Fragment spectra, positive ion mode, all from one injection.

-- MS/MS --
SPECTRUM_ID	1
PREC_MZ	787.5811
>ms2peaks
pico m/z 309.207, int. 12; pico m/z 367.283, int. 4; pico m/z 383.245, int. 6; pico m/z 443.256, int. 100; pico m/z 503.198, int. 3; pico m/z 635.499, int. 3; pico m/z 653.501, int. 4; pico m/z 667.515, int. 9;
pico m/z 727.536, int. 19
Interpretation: Unknown. Retention 3.2 min.

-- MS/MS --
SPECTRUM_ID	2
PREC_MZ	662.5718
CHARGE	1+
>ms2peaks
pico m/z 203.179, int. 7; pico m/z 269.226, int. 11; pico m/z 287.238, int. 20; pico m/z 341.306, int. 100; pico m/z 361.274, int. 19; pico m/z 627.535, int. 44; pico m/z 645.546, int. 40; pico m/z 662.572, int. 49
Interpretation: diacylglycerol; DG 18:0_20:4; C41H72O5; [M+NH4]+. Retention 8.1 min.
Peak formulas, by exact mass: m/z 203.179 C15H23+ | m/z 269.226 C20H29+ | m/z 287.238 C20H31O+ | m/z 341.306 C21H41O3+ | m/z 361.274 C23H37O3+ | m/z 627.535 C41H71O4+ | m/z 645.546 C41H73O5+ | m/z 662.572 C41H76NO5+ (precursor)

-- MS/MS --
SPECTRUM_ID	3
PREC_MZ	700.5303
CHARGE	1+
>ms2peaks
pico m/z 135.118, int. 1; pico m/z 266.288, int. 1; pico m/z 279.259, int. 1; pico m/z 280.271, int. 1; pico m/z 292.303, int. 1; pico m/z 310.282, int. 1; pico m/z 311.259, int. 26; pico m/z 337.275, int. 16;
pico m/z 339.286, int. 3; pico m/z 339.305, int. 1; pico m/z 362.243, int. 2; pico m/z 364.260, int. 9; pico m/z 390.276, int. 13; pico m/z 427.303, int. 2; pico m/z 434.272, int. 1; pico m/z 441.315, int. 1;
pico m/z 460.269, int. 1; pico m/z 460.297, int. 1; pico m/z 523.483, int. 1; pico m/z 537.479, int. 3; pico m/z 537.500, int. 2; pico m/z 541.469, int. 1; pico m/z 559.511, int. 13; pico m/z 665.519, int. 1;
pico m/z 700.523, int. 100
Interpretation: C39H75NO7P+; most likely C39H74NO7P as [M+H]+. No structure assigned. Confidence 0.95. Retention 6.6 min.
Peak formulas, by exact mass: m/z 135.118 C10H15+ | m/z 311.259 C19H35O3+ | m/z 337.275 C21H37O3+ | m/z 364.260 C18H39NO4P+ | m/z 390.276 C20H41NO4P+ | m/z 441.315 C25H46O4P+ | m/z 537.500 C38H65O+ | m/z 559.511 C37H67O3+ | m/z 700.523 C39H75NO7P+ (precursor)

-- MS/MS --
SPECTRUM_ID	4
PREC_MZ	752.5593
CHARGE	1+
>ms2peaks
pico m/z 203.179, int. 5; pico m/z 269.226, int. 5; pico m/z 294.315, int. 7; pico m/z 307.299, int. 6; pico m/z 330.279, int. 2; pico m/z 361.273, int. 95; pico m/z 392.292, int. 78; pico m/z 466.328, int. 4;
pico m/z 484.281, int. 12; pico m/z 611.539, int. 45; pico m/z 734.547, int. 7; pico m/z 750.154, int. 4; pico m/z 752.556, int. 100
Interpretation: [M+H]+ of PE O-38:5, C43H78NO7P. Confidence 0.99. Retention 7.3 min.
Peak formulas, by exact mass: m/z 203.179 C15H23+ | m/z 269.226 C20H29+ | m/z 294.315 C20H40N+ | m/z 307.299 C21H39O+ | m/z 361.273 C23H37O3+ | m/z 392.292 C20H43NO4P+ | m/z 484.281 C25H43NO6P+ | m/z 611.539 C41H71O3+ | m/z 734.547 C43H77NO6P+ | m/z 752.556 C43H79NO7P+ (precursor)

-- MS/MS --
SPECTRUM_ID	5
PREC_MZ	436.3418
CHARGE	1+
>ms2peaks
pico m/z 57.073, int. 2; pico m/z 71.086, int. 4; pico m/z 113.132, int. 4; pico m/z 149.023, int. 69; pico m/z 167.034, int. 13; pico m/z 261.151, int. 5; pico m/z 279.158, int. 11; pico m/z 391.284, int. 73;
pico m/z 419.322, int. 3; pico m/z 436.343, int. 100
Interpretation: C26H46NO4+; most likely C26H42O4 as [M+NH4]+. No structure assigned. Confidence 0.94. Retention 3.4 min.
Peak formulas, by exact mass: m/z 71.086 C5H11+ | m/z 113.132 C8H17+ | m/z 149.023 C8H5O3+ | m/z 167.034 C8H7O4+ | m/z 279.158 C16H23O4+ | m/z 391.284 C24H39O4+ | m/z 436.343 C26H46NO4+ (precursor)

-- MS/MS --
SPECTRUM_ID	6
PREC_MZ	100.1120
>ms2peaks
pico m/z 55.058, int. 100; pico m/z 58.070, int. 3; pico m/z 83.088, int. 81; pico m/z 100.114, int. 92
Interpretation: No annotation. Retention 4.3 min.

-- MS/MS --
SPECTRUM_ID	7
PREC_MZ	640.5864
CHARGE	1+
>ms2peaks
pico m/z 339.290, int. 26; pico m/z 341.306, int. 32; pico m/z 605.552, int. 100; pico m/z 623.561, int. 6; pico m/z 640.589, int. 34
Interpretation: diacylglycerol; DG 18:0_18:1; C39H74O5; [M+NH4]+. Chain lengths come from the fragments; sn-positions and double-bond positions are open. Retention 8.5 min.
Peak formulas, by exact mass: m/z 339.290 C21H39O3+ | m/z 341.306 C21H41O3+ | m/z 605.552 C39H73O4+ | m/z 623.561 C39H75O5+ | m/z 640.589 C39H78NO5+ (precursor)

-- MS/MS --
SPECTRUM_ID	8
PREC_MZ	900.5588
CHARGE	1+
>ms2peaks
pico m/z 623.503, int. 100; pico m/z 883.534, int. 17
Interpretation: PI 38:6, C47H79O13P, [M+NH4]+; phosphatidylinositol by its class-specific fragments. Retention 5.1 min.
Peak formulas, by exact mass: m/z 883.534 C47H80O13P+

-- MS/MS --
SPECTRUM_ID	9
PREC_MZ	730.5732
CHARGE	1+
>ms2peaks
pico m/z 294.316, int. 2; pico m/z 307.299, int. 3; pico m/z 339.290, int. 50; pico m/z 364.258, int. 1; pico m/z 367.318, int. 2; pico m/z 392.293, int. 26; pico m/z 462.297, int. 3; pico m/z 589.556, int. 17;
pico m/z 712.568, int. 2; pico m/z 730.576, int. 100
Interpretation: C41H81NO7P+; most likely C41H80NO7P as [M+H]+. No structure assigned. Confidence 1.00. Retention 7.8 min.
Peak formulas, by exact mass: m/z 294.316 C20H40N+ | m/z 307.299 C21H39O+ | m/z 339.290 C21H39O3+ | m/z 462.297 C23H45NO6P+ | m/z 589.556 C39H73O3+ | m/z 712.568 C41H79NO6P+ | m/z 730.576 C41H81NO7P+ (precursor)

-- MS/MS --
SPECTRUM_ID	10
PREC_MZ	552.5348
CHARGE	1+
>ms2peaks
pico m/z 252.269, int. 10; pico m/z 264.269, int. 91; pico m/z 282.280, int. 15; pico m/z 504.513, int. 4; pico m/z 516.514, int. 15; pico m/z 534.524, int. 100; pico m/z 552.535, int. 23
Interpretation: Head-group and chain ions give ceramide: Cer 18:1;O2/17:0, C35H69NO3, [M+H]+. Double-bond positions are not determined. Retention 7.0 min.
Peak formulas, by exact mass: m/z 252.269 C17H34N+ | m/z 264.269 C18H34N+ | m/z 282.280 C18H36NO+ | m/z 504.513 C34H66NO+ | m/z 516.514 C35H66NO+ | m/z 534.524 C35H68NO2+ | m/z 552.535 C35H70NO3+ (precursor)

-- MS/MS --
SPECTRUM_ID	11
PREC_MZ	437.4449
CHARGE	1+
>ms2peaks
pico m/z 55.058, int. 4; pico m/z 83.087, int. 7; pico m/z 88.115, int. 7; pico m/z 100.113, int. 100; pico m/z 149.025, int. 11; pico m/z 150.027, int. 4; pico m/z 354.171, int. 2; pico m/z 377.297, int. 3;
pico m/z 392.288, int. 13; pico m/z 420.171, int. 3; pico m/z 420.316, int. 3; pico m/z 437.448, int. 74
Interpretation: C28H57N2O+; most likely C28H56N2O as [M+H]+. No structure assigned. Confidence 0.95. Retention 4.5 min.
Peak formulas, by exact mass: m/z 100.113 C6H14N+ | m/z 437.448 C28H57N2O+ (precursor)

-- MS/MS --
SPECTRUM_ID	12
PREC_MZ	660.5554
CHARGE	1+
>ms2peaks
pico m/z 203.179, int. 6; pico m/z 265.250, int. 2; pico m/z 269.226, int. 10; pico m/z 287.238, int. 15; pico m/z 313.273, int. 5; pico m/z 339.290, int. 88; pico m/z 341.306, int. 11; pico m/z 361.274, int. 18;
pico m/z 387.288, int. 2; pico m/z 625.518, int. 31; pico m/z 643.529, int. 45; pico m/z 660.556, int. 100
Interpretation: [M+NH4]+ of DG 18:1_20:4, C41H70O5 (rule-based lipid annotation). Double-bond positions are not determined. Retention 7.6 min.
Peak formulas, by exact mass: m/z 203.179 C15H23+ | m/z 269.226 C20H29+ | m/z 287.238 C20H31O+ | m/z 313.273 C19H37O3+ | m/z 339.290 C21H39O3+ | m/z 341.306 C21H41O3+ | m/z 361.274 C23H37O3+ | m/z 625.518 C41H69O4+ | m/z 643.529 C41H71O5+ | m/z 660.556 C41H74NO5+ (precursor)

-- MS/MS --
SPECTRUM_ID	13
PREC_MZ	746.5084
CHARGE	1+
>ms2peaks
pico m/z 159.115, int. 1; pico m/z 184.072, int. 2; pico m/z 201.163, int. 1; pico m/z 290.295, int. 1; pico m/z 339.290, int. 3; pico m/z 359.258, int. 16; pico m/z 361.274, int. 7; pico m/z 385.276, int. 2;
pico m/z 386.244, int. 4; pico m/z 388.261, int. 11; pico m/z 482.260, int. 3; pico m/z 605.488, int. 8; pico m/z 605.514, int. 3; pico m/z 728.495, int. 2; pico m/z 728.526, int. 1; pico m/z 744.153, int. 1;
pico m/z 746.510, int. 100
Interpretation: Composition C43H73NO7P+; not identified further. Confidence 1.00. Retention 5.9 min.
Peak formulas, by exact mass: m/z 201.163 C15H21+ | m/z 339.290 C21H39O3+ | m/z 359.258 C23H35O3+ | m/z 361.274 C23H37O3+ | m/z 385.276 C25H37O3+ | m/z 746.510 C43H73NO7P+ (precursor)

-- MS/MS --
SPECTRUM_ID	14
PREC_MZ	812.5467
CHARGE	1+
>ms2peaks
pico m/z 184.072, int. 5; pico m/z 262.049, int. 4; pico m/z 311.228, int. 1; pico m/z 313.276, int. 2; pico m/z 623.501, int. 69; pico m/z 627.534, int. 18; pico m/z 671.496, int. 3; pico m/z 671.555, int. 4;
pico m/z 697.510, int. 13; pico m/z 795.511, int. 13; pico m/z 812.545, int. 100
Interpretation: Fragments are those of a phosphatidylglycerol (or its isomer BMP). Mass fits PG 38:6, C44H75O10P, as [M+NH4]+. Retention 5.0 min.
Peak formulas, by exact mass: m/z 627.534 C41H71O4+ | m/z 671.555 C43H76O3P+ | m/z 812.545 C44H79NO10P+ (precursor)

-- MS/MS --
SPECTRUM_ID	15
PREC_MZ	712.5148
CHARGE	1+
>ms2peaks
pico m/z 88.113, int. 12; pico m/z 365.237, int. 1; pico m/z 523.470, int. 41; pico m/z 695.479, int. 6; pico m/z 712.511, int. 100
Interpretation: Precursor ion composition C36H75NO10P+; no structure assigned. Retention 5.0 min.
Peak formulas, by exact mass: m/z 88.113 C5H14N+ | m/z 523.470 C33H63O4+ | m/z 712.511 C36H75NO10P+ (precursor)

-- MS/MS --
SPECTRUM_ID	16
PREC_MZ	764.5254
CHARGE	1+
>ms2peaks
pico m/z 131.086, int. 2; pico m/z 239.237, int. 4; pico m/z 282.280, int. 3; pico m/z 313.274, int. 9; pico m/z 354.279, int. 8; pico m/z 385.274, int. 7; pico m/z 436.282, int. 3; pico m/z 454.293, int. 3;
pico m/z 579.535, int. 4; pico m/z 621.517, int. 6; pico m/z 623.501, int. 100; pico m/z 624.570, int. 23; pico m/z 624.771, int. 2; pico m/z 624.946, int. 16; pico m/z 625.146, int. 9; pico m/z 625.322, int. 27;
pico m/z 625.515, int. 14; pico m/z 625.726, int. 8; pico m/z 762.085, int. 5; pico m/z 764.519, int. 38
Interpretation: [M+H]+ of PE 38:6, C43H74NO8P (rule-based lipid annotation). Retention 6.2 min.
Peak formulas, by exact mass: m/z 239.237 C16H31O+ | m/z 313.274 C19H37O3+ | m/z 579.535 C37H71O4+ | m/z 624.570 C42H74NO2+ | m/z 764.519 C43H75NO8P+ (precursor)

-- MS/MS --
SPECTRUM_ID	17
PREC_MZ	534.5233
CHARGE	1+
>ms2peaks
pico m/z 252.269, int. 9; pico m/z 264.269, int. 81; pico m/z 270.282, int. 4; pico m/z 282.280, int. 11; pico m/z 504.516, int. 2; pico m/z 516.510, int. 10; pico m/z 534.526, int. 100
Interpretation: Composition C35H68NO2+; not identified further. Confidence 1.00. Retention 7.0 min.
Peak formulas, by exact mass: m/z 252.269 C17H34N+ | m/z 264.269 C18H34N+ | m/z 282.280 C18H36NO+ | m/z 534.526 C35H68NO2+ (precursor)

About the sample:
Source: Mus musculus
Sample metadata: enos background: +/+; health: control; genotype: db/m; material: retina
Project: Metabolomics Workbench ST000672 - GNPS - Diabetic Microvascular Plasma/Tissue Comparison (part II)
